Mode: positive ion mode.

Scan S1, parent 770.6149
(135.1175,3)
(233.2274,6) C17H29+
(245.2258,6) C18H29+
(250.2508,10) C17H32N+
(262.2521,100) C18H32N+
(263.2543,19)
(280.2630,17) C18H34NO+
(328.3207,5) C20H42NO2+
(560.5331,4)
(572.5366,24) C38H70NO2+
(573.5406,8)
(574.5554,7) C38H72NO2+
(590.5466,11) C38H72NO3+
(591.5520,5)
(592.5621,4) C38H74NO3+
(752.6052,4)
ID: Lipid HexCer 38:2;O3 (C44H83NO9, [M+H]+); chains and positions are not fixed. RT 750 s.

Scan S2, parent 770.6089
(121.0994,5) C9H13+
(233.2258,7) C17H29+
(245.2292,8) C18H29+
(250.2527,12) C17H32N+
(262.2533,100) C18H32N+
(263.2543,17)
(280.2660,9) C18H34NO+
(311.3047,4)
(328.3203,7) C20H42NO2+
(333.1930,5) C16H29O7+
(560.5393,15) C37H70NO2+
(572.5370,20) C38H70NO2+
(574.5527,7) C38H72NO2+
(575.5530,6) C42H71+
(590.5518,15) C38H72NO3+
(591.5377,4) C38H71O4+
(752.5848,8)
(753.6038,10)
ID: Lipid HexCer 38:2;O3 (C44H83NO9, [M+H]+); chains and positions are not fixed. RT 793 s.

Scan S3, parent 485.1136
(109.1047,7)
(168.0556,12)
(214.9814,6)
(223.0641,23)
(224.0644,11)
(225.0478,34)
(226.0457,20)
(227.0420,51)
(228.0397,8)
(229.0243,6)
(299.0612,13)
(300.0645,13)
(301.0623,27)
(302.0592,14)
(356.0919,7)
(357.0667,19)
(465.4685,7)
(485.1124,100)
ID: The ion is C23H21F3N2NaO3S+. Another ion of the same compound would help confirm this. RT 699 s.

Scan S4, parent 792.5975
(132.9881,2)
(138.1062,2)
(139.0330,2)
(173.0821,3) C8H13O4+
(191.0673,2) C9H12NaO3+
(207.1030,2) C12H15O3+
(262.2533,3)
(298.2830,2)
(355.1475,3)
(367.1693,3)
(400.2160,3)
(449.2525,3) C23H38NaO7+
(505.4064,2) C28H57O7+
(554.2557,2)
(608.5653,3)
(609.5577,3)
(626.5774,3)
(792.5961,100) C44H83NNaO9+ (precursor)
ID: Lipid HexCer 38:2;O3 (C44H83NO9, [M+Na]+); chains and positions are not fixed. Another ion of the same compound would help confirm this. RT 750 s.

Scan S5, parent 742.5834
(135.1174,3)
(151.1465,4)
(226.9556,3)
(245.2261,5) C18H29+
(250.2504,15) C17H32N+
(262.2529,100) C18H32N+
(263.2544,24)
(280.2646,17) C18H34NO+
(300.2906,8) C18H38NO2+
(532.5078,4)
(544.5060,20) C36H66NO2+
(545.5179,7) C33H69O5+
(546.5258,7) C36H68NO2+
(562.5170,8) C36H68NO3+
(563.5315,7)
(724.5721,6) C42H78NO8+ (H2O lost)
(725.5668,5)
ID: Ion C42H80NO9+, likely [M+H]+ of C42H79NO9; structure open. RT 858 s.

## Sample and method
Organism listed for the study: Colostethus panamansis
MS platform: maXis
Extract: ethyl acetate
Setting: ventral skin
Medium: R2A broth
Project: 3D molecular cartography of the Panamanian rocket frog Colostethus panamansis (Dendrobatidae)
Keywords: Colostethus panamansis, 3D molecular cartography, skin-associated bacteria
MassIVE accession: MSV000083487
